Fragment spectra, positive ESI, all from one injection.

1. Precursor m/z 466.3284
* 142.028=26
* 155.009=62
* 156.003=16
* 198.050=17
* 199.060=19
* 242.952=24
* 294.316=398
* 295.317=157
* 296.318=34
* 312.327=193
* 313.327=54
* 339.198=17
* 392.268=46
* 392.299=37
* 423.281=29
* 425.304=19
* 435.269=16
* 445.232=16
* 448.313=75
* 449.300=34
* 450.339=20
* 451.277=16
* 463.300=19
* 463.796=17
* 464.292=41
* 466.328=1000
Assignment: Ion C23H49NO6P+, likely [M+H]+ of C23H48NO6P; structure open. Likely class: Glycerophospholipids. Estimated probability 0.95. Observed at 10.3 min.
Annotated peaks: 155.009 C3H8O5P+; 198.050 C5H13NO5P+; 294.316 C20H40N+; 312.327 C20H42NO+; 425.304 C21H46O6P+ (C2H3N lost); 449.300 C23H46O6P+ (NH3 lost); 466.328 C23H49NO6P+ precursor
Possible structures for C23H48NO6P [M+H]+ (probability): CCCCCCCCC=CCCCCCCCCNCCOP(=O)(O)OCC(O)CO (in silico) (0.09); none of these (0.91)

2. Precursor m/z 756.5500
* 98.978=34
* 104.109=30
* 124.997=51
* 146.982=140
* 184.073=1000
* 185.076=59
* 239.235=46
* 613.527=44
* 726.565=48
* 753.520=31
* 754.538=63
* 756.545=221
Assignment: Ion C42H79NO8P+, likely [M+H]+ of C42H78NO8P; structure open. Estimated probability 0.95. Observed at 10.6 min.
Annotated peaks: 239.235 C16H31O+; 756.545 C42H79NO8P+ precursor

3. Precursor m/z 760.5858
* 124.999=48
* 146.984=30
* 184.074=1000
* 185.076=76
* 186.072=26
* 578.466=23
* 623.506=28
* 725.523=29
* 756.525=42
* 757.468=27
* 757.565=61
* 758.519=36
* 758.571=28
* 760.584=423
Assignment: Ion C42H83NO8P+, likely [M+H]+ of C42H82NO8P; structure open. Estimated probability 0.95. Observed at 10.7 min.
Annotated peaks: 124.999 C2H6O4P+; 760.584 C42H83NO8P+ precursor

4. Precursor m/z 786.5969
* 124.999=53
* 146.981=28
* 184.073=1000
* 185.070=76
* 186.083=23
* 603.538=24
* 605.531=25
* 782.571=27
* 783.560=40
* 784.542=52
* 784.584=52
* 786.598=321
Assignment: Ion formula C44H85NO8P+; adduct and structure open. Estimated probability 1.00. Observed at 10.8 min.
Annotated peaks: 124.999 C2H6O4P+; 786.598 C44H85NO8P+ precursor

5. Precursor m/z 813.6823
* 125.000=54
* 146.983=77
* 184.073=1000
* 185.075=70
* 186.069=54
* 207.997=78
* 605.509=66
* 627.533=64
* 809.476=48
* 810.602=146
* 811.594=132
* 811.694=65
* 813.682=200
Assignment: Ion C47H94N2O6P+, likely [M+H]+ of C47H93N2O6P; structure open. Likely class: Sphingolipids. Estimated probability 0.92. Observed at 10.8 min.
Annotated peaks: 146.983 C4H4O4P+; 813.682 C47H94N2O6P+ precursor

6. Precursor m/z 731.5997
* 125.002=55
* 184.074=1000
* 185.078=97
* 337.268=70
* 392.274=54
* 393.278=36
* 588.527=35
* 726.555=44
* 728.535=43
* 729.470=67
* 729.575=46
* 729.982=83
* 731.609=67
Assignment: Ion formula C41H84N2O6P+; adduct and structure open. Likely class: Sphingolipids. Estimated probability 1.00. Observed at 11.0 min.

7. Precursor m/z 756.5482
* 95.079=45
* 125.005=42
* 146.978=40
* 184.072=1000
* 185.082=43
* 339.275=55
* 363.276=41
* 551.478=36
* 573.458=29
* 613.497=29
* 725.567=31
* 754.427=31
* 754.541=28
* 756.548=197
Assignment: Ion C42H79NO8P+, likely [M+H]+ of C42H78NO8P; structure open. Estimated probability 0.94. Observed at 11.1 min.
Annotated peaks: 185.082 C9H13O4+

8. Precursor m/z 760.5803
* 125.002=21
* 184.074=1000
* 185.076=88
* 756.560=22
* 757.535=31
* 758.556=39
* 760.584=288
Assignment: PC 34:1, C42H82NO8P, [M+H]+; phosphatidylcholine by its class-specific fragments. Observed at 11.2 min.

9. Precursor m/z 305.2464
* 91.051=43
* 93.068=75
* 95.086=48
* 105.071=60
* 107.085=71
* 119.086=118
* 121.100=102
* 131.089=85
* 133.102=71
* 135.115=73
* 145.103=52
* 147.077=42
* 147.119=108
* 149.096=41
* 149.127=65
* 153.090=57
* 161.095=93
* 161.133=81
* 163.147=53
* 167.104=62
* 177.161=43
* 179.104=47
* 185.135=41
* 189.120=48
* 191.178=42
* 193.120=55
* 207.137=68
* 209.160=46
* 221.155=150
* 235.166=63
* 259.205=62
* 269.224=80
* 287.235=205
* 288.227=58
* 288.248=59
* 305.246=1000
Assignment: Ion formula C20H33O2+; adduct and structure open. Estimated probability 1.00. Observed at 11.3 min.
Annotated peaks: 93.068 C7H9+; 95.086 C7H11+; 105.071 C8H9+; 107.085 C8H11+; 119.086 C9H11+; 121.100 C9H13+; 133.102 C10H13+; 135.115 C10H15+; 145.103 C11H13+; 149.096 C10H13O+; 153.090 C9H13O2+; 161.095 C11H13O+; 161.133 C12H17+; 163.147 C12H19+; 191.178 C14H23+; 193.120 C12H17O2+; 207.137 C13H19O2+ (C7H14 lost); 221.155 C14H21O2+ (C6H12 lost); 259.205 C18H27O+ (C2H6O lost); 269.224 C20H29+ (2 H2O lost); 287.235 C20H31O+ (H2O lost); 305.246 C20H33O2+ precursor

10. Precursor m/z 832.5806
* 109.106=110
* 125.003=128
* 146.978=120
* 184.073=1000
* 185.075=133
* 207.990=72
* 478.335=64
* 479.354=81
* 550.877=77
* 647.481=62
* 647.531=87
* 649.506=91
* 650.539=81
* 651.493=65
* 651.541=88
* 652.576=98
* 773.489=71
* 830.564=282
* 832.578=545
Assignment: Ion C48H83NO8P+, likely [M+H]+ of C48H82NO8P; structure open. Estimated probability 0.91. Observed at 11.4 min.

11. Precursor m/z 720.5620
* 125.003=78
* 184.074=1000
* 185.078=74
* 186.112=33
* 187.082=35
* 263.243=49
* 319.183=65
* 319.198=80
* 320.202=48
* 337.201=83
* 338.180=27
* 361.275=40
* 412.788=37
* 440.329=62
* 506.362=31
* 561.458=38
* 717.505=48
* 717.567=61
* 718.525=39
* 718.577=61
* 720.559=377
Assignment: [M+H]+ of PC 31:0, C39H78NO8P. Estimated probability 0.91. Observed at 11.4 min.
Annotated peaks: 337.201 C19H29O5+; 361.275 C23H37O3+; 720.559 C39H79NO8P+ precursor

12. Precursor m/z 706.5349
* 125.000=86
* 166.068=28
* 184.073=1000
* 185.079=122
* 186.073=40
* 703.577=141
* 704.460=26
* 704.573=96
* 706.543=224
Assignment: Level 3: PC 30:0 | C38H76NO8P | [M+H]+. Observed at 11.6 min.
Annotated peaks: 125.000 C2H6O4P+; 185.079 C9H13O4+; 706.543 C38H77NO8P+ precursor

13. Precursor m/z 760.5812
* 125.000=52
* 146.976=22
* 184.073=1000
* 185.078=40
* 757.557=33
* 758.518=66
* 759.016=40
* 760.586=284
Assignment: Ion C42H83NO8P+, likely [M+H]+ of C42H82NO8P; structure open. Estimated probability 0.96. Observed at 11.8 min.
Annotated peaks: 125.000 C2H6O4P+; 760.586 C42H83NO8P+ precursor

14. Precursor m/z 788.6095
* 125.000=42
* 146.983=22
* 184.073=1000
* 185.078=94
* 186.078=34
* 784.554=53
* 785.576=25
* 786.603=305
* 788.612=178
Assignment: Ion C44H87NO8P+, likely [M+H]+ of C44H86NO8P; structure open. Estimated probability 0.94. Observed at 11.8 min.
Annotated peaks: 125.000 C2H6O4P+; 788.612 C44H87NO8P+ precursor

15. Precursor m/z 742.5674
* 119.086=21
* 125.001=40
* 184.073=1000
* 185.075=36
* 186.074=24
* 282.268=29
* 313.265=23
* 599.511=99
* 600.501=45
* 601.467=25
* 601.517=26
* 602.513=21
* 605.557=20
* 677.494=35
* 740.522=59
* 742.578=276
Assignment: Ion C42H81NO7P+, likely [M+H]+ of C42H80NO7P; structure open. Estimated probability 0.96. Observed at 12.0 min.

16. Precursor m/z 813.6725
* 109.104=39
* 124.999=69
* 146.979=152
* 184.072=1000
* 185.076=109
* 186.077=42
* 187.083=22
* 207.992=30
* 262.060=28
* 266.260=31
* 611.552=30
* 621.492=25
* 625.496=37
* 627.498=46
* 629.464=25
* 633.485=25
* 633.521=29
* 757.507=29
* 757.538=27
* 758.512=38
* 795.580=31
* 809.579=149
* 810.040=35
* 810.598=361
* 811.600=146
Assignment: Ion C47H94N2O6P+, likely [M+H]+ of C47H93N2O6P; structure open. Estimated probability 0.91. Observed at 12.1 min.

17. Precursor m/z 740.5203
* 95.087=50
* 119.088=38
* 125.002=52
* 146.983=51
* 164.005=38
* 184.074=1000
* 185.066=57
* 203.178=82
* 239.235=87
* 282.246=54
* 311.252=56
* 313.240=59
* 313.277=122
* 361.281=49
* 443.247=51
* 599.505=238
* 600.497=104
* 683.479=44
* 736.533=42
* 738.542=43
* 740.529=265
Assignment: Ion formula C41H75NO8P+; adduct and structure open. Estimated probability 1.00. Observed at 12.1 min.
Annotated peaks: 95.087 C7H11+; 146.983 C4H4O4P+; 203.178 C15H23+; 239.235 C16H31O+; 599.505 C39H67O4+; 740.529 C41H75NO8P+ precursor

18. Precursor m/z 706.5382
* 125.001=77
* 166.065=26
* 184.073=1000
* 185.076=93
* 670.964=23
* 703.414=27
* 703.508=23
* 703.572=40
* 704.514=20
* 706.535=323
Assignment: Level 3: PC 30:0 | C38H76NO8P | [M+H]+. Observed at 12.1 min.
Annotated peaks: 125.001 C2H6O4P+; 706.535 C38H77NO8P+ precursor

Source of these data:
Species named by the depositors: Mus musculus
MS platform: maXis 4G
This injection: material: lung tissue; clinical group: diseased lung
Study: Subset of metabolome from diseased human lung for protocol example
MassIVE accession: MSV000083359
